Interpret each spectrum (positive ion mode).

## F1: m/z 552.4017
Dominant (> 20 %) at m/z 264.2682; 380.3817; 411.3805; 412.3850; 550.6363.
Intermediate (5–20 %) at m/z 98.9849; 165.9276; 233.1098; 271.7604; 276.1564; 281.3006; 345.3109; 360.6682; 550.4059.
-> LPE 23:0, C28H58NO7P, [M+H]+; lysophosphatidylethanolamine by its class-specific fragments. Observed at 9.4 min.
Peak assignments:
98.9849 = H4O4P+
264.2682 = C18H34N+
411.3805 = C26H51O3+ (C2H8NO4P lost)

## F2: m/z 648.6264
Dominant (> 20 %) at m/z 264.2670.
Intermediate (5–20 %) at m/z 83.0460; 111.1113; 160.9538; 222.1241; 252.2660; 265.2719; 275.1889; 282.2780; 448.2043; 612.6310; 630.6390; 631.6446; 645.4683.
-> Cer 18:1;O2/24:1, C42H81NO3, [M+H]+; ceramide by its class-specific fragments. Observed at 9.8 min.
Peak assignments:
252.2660 = C17H34N+
264.2670 = C18H34N+
282.2780 = C18H36NO+

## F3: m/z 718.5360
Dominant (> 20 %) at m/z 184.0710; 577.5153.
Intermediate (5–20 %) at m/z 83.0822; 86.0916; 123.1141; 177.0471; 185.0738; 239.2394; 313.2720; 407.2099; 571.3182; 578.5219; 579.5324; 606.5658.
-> Composition C39H77NO8P+; not identified further. Observed at 8.1 min.
Peak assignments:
313.2720 = C19H37O3+
577.5153 = C37H69O4+ (C2H8NO4P lost)
578.5219 = C33H73NO4P+ (C6H4O4 lost)
579.5324 = C37H71O4+ (C2H6NO4P lost)

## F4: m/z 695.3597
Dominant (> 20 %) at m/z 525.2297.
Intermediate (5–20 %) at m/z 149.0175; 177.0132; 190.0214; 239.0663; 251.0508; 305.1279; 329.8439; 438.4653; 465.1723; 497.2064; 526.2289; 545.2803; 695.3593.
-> No annotation. Observed at 6.9 min.

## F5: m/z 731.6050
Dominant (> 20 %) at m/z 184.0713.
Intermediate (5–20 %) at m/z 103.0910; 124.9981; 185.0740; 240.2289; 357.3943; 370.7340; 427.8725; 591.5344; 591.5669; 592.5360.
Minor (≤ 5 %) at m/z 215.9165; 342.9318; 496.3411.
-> SM 36:1;O2, C41H83N2O6P, [M+H]+; sphingomyelin by its class-specific fragments. Sum composition; the individual chains are not resolved. Observed at 13.4 min.
Peak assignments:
592.5360 = C34H75NO4P+ (C7H9NO2 lost)

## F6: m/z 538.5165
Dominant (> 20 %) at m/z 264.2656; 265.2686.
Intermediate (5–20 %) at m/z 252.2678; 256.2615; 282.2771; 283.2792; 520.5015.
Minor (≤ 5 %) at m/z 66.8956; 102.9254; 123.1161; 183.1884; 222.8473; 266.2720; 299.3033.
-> Lipid: Cer 18:1;O2/16:0 (C34H67NO3, [M+H]+). Observed at 12.6 min.
Peak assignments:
252.2678 = C17H34N+
256.2615 = C16H34NO+
264.2656 = C18H34N+
282.2771 = C18H36NO+

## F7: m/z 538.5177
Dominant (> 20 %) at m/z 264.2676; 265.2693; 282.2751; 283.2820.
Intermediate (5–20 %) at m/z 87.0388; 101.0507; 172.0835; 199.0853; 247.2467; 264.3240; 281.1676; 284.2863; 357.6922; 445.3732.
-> Head-group and chain ions give ceramide: Cer 18:1;O2/16:0, C34H67NO3, [M+H]+. Observed at 13.2 min.
Peak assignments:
264.2676 = C18H34N+

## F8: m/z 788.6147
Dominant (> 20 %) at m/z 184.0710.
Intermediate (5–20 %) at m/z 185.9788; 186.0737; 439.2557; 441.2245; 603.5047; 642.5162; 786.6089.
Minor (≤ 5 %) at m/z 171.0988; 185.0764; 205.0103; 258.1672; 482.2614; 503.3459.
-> Fragments are those of a phosphatidylcholine. Mass fits PC 36:1, C44H86NO8P, as [M+H]+. Observed at 11.1 min.
Peak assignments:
185.9788 = C2H5NO7P+
205.0103 = C3H10O8P+
258.1672 = C13H24NO4+
503.3459 = C27H52O6P+
642.5162 = C37H73NO5P+ (C7H14O3 lost)

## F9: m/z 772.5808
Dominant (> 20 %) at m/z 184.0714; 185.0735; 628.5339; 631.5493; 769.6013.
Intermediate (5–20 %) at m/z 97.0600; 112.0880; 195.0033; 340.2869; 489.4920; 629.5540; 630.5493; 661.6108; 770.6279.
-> Level 4: C43H83NO8P+. Observed at 10.6 min.
Peak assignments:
195.0033 = C5H8O6P+

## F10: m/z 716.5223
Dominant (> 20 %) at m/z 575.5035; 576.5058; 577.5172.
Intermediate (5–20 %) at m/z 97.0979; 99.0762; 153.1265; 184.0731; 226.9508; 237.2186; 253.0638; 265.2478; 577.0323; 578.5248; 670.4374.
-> Composition C39H75NO8P+; not identified further. Observed at 13.1 min.
Peak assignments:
153.1265 = C10H17O+
237.2186 = C16H29O+
575.5035 = C37H67O4+ (C2H8NO4P lost)
577.5172 = C37H69O4+ (C2H6NO4P lost)

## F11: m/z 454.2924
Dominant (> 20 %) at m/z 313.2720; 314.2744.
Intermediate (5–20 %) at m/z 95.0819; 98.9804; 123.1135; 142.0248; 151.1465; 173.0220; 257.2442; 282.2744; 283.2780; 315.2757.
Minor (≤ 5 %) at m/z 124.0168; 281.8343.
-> [M+H]+ of LPE 16:0, C21H44NO7P (rule-based lipid annotation). Branching and the place of the chain on the backbone are not determined. Observed at 6.7 min.
Peak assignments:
142.0248 = C2H9NO4P+
151.1465 = C11H19+
313.2720 = C19H37O3+ (C2H8NO4P lost)

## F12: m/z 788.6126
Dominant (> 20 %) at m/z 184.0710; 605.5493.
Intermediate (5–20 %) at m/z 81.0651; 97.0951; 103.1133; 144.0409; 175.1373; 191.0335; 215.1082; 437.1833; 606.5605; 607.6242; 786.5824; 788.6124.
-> phosphatidylcholine; PC 36:1; C44H86NO8P; [M+H]+. Observed at 6.4 min.
Peak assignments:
144.0409 = C2H11NO4P+
191.0335 = C10H7O4+
605.5493 = C39H73O4+ (C5H14NO4P lost)
788.6124 = C44H87NO8P+ (precursor)

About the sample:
Source given for the study: Homo sapiens
Acquired on: maXis
Preparation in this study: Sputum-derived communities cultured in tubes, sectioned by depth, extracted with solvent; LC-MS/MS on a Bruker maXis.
Sample: material: sputum culture section
Title: 3D WinCF Tubes
